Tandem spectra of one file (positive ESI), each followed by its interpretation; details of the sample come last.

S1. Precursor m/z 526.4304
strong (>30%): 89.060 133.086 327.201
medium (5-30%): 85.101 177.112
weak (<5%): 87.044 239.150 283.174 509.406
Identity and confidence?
C27H60NO8+; most likely C27H56O8 as [M+NH4]+. No structure assigned. Class: Organooxygen compounds. tR 6.0 min.
Peak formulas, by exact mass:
- 509.406: C27H57O8+
- 327.201: C14H31O8+
- 283.174: C12H27O7+
- 239.150: C10H23O6+
- 85.101: C6H13+
Possible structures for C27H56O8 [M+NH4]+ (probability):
- CCCCCCCCCCCCCOCCOCCOCCOCCOCCOCCOCCO 19%
- CCCCCCCCCCCC(C)OCCOCCOCCOCCOCCOCCOCCO (in silico) 10%
- something else 71%

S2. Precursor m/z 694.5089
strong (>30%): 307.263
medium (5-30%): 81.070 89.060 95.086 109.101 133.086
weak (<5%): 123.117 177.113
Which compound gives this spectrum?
C36H72NO11+; most likely C36H68O11 as [M+NH4]+. No structure assigned. Class: Fatty Acyls. tR 6.3 min.
Peak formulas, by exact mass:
- 307.263: C20H35O2+
- 133.086: C6H13O3+
- 109.101: C8H13+
- 95.086: C7H11+
- 89.060: C4H9O2+
- 81.070: C6H9+
Possible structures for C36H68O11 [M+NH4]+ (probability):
- CCCCCC=CCC=CCCCCCCCC(=O)OCCOCCOCCOCCOCCOCCOCCOCCOCCO (in silico) 22%
- something else 78%

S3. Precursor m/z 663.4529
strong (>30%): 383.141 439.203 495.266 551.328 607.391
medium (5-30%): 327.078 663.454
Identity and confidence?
Level 2: Tris(2,4-di-tert-butylphenyl)phosphate | C42H63O4P | [M+H]+ | CC(C)(C)c1cc(C(C)(C)C)ccc1OP(=O)(Oc1ccc(C(C)(C)C)cc1C(C)(C)C)Oc1ccc(C(C)(C)C)cc1C(C)(C)C No standard was run, so an isomer is possible. Belongs to Organic acids and derivatives / Organic phosphoric acids and derivatives. tR 8.6 min.
Peak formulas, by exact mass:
- 663.454: precursor
- 607.391: C38H56O4P+
- 551.328: C34H48O4P+
- 495.266: C30H40O4P+
- 439.203: C26H32O4P+
- 383.141: C22H24O4P+

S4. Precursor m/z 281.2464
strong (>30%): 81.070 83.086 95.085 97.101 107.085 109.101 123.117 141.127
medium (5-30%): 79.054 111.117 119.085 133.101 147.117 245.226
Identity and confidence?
Ion formula C18H33O2+; adduct and structure open. tR 5.8 min.
Peak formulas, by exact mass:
- 245.226: C18H29+
- 147.117: C11H15+
- 141.127: C9H17O+
- 133.101: C10H13+
- 123.117: C9H15+
- 119.085: C9H11+
- 111.117: C8H15+
- 109.101: C8H13+
- 107.085: C8H11+
- 97.101: C7H13+
- 95.085: C7H11+
- 83.086: C6H11+
- 81.070: C6H9+
- 79.054: C6H7+

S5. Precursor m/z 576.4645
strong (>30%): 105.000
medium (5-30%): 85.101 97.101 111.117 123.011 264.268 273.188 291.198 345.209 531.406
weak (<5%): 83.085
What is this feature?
C32H66NO5S+; most likely C32H62O5S as [M+NH4]+. No structure assigned. Class: Carboxylic acids and derivatives. tR 7.8 min.
Peak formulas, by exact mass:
- 531.406: C30H59O5S+
- 291.198: C15H31O3S+
- 273.188: C15H29O2S+
- 264.268: C18H34N+
- 123.011: C3H7O3S+
- 111.117: C8H15+
- 105.000: C3H5O2S+
- 97.101: C7H13+
- 85.101: C6H13+
- 83.085: C6H11+

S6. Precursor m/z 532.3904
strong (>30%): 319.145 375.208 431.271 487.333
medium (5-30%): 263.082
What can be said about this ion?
Ion formula C32H55NO3P+; adduct and structure open. Class: Benzene and substituted derivatives. tR 7.5 min.
Peak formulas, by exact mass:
- 487.333: C30H48O3P+
- 431.271: C26H40O3P+
- 375.208: C22H32O3P+
- 319.145: C18H24O3P+
- 263.082: C14H16O3P+

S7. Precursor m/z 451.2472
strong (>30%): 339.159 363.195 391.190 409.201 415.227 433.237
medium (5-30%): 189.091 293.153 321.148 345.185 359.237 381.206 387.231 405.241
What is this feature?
Ion formula C28H35O5+; adduct and structure open. tR 5.8 min.
Peak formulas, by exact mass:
- 433.237: C28H33O4+
- 415.227: C28H31O3+
- 409.201: C25H29O5+
- 405.241: C27H33O3+
- 391.190: C25H27O4+
- 387.231: C27H31O2+
- 381.206: C24H29O4+
- 363.195: C24H27O3+
- 359.237: C26H31O+
- 345.185: C24H25O2+
- 339.159: C21H23O4+
- 321.148: C21H21O3+
- 293.153: C20H21O2+
- 189.091: C12H13O2+

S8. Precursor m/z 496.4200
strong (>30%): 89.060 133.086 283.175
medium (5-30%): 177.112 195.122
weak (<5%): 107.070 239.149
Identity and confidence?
C26H58NO7+; most likely C26H54O7 as [M+NH4]+. No structure assigned. Class: Organooxygen compounds. tR 6.3 min.
Peak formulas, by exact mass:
- 283.175: C12H27O7+
- 239.149: C10H23O6+
- 195.122: C8H19O5+
- 107.070: C4H11O3+
Possible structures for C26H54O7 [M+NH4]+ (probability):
- 3,6,9,12,15,18-Hexaoxadotriacontan-1-ol, CCCCCCCCCCCCCCOCCOCCOCCOCCOCCOCCO 30%
- CCCCCCCCCCCCC(C)OCCOCCOCCOCCOCCOCCO (in silico) 7%
- something else 63%

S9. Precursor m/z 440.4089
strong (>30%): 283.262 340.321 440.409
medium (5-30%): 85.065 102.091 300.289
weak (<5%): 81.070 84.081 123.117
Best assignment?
C27H54NO3+; most likely C27H53NO3 as [M+H]+. No structure assigned. Class: Fatty Acyls. tR 5.7 min.
Peak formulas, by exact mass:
- 440.409: precursor
- 340.321: C21H42NO2+
- 300.289: C18H38NO2+
- 283.262: C18H35O2+
- 123.117: C9H15+
- 102.091: C5H12NO+
- 85.065: C5H9O+
- 84.081: C5H10N+
Possible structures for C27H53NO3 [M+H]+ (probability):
- CCCCCCCCCCCCCCCC(=O)OCCN1C(C)(C)CC(O)CC1(C)C (in silico) 20%
- something else 80%

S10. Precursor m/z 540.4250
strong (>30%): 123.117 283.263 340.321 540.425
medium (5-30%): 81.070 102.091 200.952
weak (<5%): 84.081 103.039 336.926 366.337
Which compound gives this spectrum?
Ion formula C31H58NO6+; adduct and structure open. Class: Fatty Acyls. tR 5.8 min.
Peak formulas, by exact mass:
- 540.425: precursor
- 340.321: C21H42NO2+
- 283.263: C18H35O2+
- 123.117: C9H15+
- 102.091: C5H12NO+
- 84.081: C5H10N+
- 81.070: C6H9+

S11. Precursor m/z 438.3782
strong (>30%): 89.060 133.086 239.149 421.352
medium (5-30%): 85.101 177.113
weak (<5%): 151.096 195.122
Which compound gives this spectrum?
C23H52NO6+; most likely C23H48O6 as [M+NH4]+. No structure assigned. Class: Organooxygen compounds. tR 5.9 min.
Peak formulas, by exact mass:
- 421.352: C23H49O6+
- 239.149: C10H23O6+
- 151.096: C6H15O4+
- 85.101: C6H13+
Possible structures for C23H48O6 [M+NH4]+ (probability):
- 2-[2-[2-[2-(2-tridecoxyethoxy)ethoxy]ethoxy]ethoxy]ethanol, CCCCCCCCCCCCCOCCOCCOCCOCCOCCO 30%
- something else 70%

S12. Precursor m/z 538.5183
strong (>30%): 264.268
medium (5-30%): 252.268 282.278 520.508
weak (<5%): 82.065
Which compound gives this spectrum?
[M+H]+ of Cer 18:1;O2/16:0, C34H67NO3 (rule-based lipid annotation). tR 8.5 min.
Peak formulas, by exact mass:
- 520.508: C34H66NO2+
- 282.278: C18H36NO+
- 264.268: C18H34N+
- 252.268: C17H34N+

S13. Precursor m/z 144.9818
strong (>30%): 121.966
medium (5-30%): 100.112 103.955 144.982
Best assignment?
Not annotated. tR 6.1 min.

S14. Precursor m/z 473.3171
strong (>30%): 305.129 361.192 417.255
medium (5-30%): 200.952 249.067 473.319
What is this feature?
C29H46O3P+; most likely C29H45O3P as [M+H]+. No structure assigned. Class: Benzene and substituted derivatives. tR 7.3 min.
Peak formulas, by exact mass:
- 473.319: precursor
- 417.255: C25H38O3P+
- 361.192: C21H30O3P+
- 305.129: C17H22O3P+
- 249.067: C13H14O3P+
Possible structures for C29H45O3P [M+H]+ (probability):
- CC(C)(C)c1ccc(OP(C)(=O)Oc2ccc(C(C)(C)C)cc2C(C)(C)C)c(C(C)(C)C)c1 25%
- bis(2,4-ditert-butylphenyl) methyl phosphite, COP(Oc1ccc(C(C)(C)C)cc1C(C)(C)C)Oc1ccc(C(C)(C)C)cc1C(C)(C)C 14%
- Cc1cc(C(C)(C)C)c(OP(O)Oc2ccc(C(C)(C)C)cc2C(C)(C)C)c(C(C)(C)C)c1 11%
- something else 50%

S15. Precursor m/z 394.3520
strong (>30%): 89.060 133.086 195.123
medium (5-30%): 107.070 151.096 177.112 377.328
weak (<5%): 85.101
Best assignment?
C21H48NO5+; most likely C21H44O5 as [M+NH4]+. No structure assigned. Class: Organooxygen compounds. tR 6.1 min.
Peak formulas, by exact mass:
- 195.123: C8H19O5+
- 151.096: C6H15O4+
- 107.070: C4H11O3+
- 85.101: C6H13+
Possible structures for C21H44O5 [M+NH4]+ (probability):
- 2-[2-[2-(2-tridecoxyethoxy)ethoxy]ethoxy]ethanol, CCCCCCCCCCCCCOCCOCCOCCOCCO 13%
- 2-[2-[2-(2-tridecan-7-yloxyethoxy)ethoxy]ethoxy]ethanol, CCCCCCC(CCCCCC)OCCOCCOCCOCCO 6%
- CCCCCCCCCCCC(C)OCCOCCOCCOCCO (in silico) 4%
- something else 77%

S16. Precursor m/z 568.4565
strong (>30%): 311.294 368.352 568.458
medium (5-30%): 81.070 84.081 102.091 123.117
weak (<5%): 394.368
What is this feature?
Ion formula C33H62NO6+; adduct and structure open. Class: Fatty Acyls. tR 6.4 min.
Peak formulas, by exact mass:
- 568.458: precursor
- 394.368: C25H48NO2+
- 368.352: C23H46NO2+
- 311.294: C20H39O2+
- 123.117: C9H15+
- 102.091: C5H12NO+
- 84.081: C5H10N+
- 81.070: C6H9+

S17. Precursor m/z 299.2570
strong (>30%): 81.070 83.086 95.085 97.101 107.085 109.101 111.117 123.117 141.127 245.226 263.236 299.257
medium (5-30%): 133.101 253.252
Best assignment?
Ion formula C18H35O3+; adduct and structure open. tR 5.8 min.
Peak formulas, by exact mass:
- 299.257: precursor
- 263.236: C18H31O+
- 253.252: C17H33O+
- 245.226: C18H29+
- 141.127: C9H17O+
- 133.101: C10H13+
- 123.117: C9H15+
- 111.117: C8H15+
- 109.101: C8H13+
- 107.085: C8H11+
- 97.101: C7H13+
- 95.085: C7H11+
- 83.086: C6H11+
- 81.070: C6H9+

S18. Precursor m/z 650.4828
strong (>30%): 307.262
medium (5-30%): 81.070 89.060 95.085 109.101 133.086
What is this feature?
C34H68NO10+; most likely C34H64O10 as [M+NH4]+. No structure assigned. Class: Fatty Acyls. tR 6.3 min.
Peak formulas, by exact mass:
- 307.262: C20H35O2+
- 109.101: C8H13+
- 95.085: C7H11+
- 81.070: C6H9+
Possible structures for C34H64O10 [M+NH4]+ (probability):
- CCCCCC=CCC=CCCCCCCCC(=O)OCCOCCOCCOCCOCCOCCOCCOCCO (in silico) 19%
- something else 81%

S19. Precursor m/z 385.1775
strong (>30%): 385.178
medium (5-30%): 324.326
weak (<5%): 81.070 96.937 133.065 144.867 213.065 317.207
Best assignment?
Unknown. tR 5.7 min.

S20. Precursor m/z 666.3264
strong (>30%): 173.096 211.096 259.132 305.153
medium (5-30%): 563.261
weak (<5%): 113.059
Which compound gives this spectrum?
Unknown. tR 6.8 min.

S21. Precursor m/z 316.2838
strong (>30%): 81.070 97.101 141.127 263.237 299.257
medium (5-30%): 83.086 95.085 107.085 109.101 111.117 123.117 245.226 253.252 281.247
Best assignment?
Ion formula C18H38NO3+; adduct and structure open. Class: Fatty Acyls. tR 5.8 min.
Peak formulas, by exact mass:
- 299.257: C18H35O3+
- 281.247: C18H33O2+
- 263.237: C18H31O+
- 253.252: C17H33O+
- 245.226: C18H29+
- 141.127: C9H17O+
- 123.117: C9H15+
- 111.117: C8H15+
- 109.101: C8H13+
- 107.085: C8H11+
- 97.101: C7H13+
- 95.085: C7H11+
- 83.086: C6H11+
- 81.070: C6H9+

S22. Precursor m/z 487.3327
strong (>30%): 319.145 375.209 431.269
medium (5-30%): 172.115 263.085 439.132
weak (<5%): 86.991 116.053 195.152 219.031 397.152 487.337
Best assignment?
C30H48O3P+; most likely C30H47O3P as [M+H]+. No structure assigned. Class: Benzene and substituted derivatives. tR 7.5 min.
Peak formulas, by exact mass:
- 487.337: precursor
- 431.269: C26H40O3P+
- 375.209: C22H32O3P+
- 319.145: C18H24O3P+
Possible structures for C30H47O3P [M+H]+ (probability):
- CCP(=O)(Oc1ccc(C(C)(C)C)cc1C(C)(C)C)Oc1ccc(C(C)(C)C)cc1C(C)(C)C (in silico) 8%
- bis(2,4-ditert-butyl-6-methylphenyl) hydrogen phosphite, Cc1cc(C(C)(C)C)cc(C(C)(C)C)c1OP(O)Oc1c(C)cc(C(C)(C)C)cc1C(C)(C)C 6%
- bis(2,4-ditert-butylphenyl) ethyl phosphite, CCOP(Oc1ccc(C(C)(C)C)cc1C(C)(C)C)Oc1ccc(C(C)(C)C)cc1C(C)(C)C 4%
- bis(2,6-ditert-butyl-4-methylphenyl) hydrogen phosphite, Cc1cc(C(C)(C)C)c(OP(O)Oc2c(C(C)(C)C)cc(C)cc2C(C)(C)C)c(C(C)(C)C)c1 4%
- something else 78%

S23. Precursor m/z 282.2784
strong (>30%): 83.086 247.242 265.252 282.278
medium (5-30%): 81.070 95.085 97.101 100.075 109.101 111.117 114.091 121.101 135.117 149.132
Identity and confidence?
Lipid FA 18:1 amide (C18H35NO, [M+H]+), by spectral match. Compound class: fatty acid amide. tR 6.3 min.
Peak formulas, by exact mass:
- 282.278: precursor
- 265.252: C18H33O+
- 247.242: C18H31+
- 149.132: C11H17+
- 135.117: C10H15+
- 121.101: C9H13+
- 114.091: C6H12NO+
- 111.117: C8H15+
- 109.101: C8H13+
- 100.075: C5H10NO+
- 97.101: C7H13+
- 95.085: C7H11+
- 83.086: C6H11+
- 81.070: C6H9+

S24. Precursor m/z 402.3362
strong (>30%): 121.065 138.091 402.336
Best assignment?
C26H44NO2+; most likely C26H43NO2 as [M+H]+. No structure assigned. Class: Phenols. tR 6.5 min.
Peak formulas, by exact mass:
- 402.336: precursor
- 138.091: C8H12NO+
- 121.065: C8H9O+

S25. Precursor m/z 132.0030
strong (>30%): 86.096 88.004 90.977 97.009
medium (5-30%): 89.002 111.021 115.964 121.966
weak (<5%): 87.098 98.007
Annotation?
No confident match or formula. tR 7.2 min.

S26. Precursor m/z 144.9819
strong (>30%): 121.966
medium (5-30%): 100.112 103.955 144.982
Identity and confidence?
No annotation. tR 6.3 min.

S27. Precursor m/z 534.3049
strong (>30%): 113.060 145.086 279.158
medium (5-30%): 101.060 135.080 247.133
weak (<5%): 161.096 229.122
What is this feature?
C29H44NO8+; most likely C29H40O8 as [M+NH4]+. No structure assigned. Class: Benzene and substituted derivatives. tR 5.7 min.
Peak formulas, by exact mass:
- 279.158: C16H23O4+
- 247.133: C15H19O3+
- 145.086: C7H13O3+
- 135.080: C9H11O+
- 113.060: C6H9O2+
- 101.060: C5H9O2+

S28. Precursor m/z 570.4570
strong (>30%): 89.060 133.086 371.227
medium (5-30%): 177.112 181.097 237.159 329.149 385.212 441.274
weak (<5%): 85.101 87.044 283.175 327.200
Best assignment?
C29H64NO9+; most likely C29H60O9 as [M+NH4]+. No structure assigned. Class: Organooxygen compounds. tR 6.0 min.
Peak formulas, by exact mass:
- 371.227: C16H35O9+
- 327.200: C14H31O8+
- 283.175: C12H27O7+
- 177.112: C8H17O4+
- 133.086: C6H13O3+
- 89.060: C4H9O2+
- 87.044: C4H7O2+
Possible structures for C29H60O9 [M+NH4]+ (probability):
- CCCCCCCCCCCC(C)OCCOCCOCCOCCOCCOCCOCCOCCO 26%
- CCCCCCCCCCCCCOCCOCCOCCOCCOCCOCCOCCOCCO 14%
- CCCCCCCCCCC(CC)OCCOCCOCCOCCOCCOCCOCCOCCO (in silico) 4%
- CCCCCCC(CCCCCC)OCCOCCOCCOCCOCCOCCOCCOCCO (in silico) 3%
- something else 53%

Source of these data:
Organism or sample type: Homo sapiens
Acquired on: Q Exactive
Material: tooth powder
Extract: methanol-water (1:1)
Clinical group: no disease reported
Method: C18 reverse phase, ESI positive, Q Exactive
Study: phase2 1000 teeth
Keywords: Teeth, Stains
Repository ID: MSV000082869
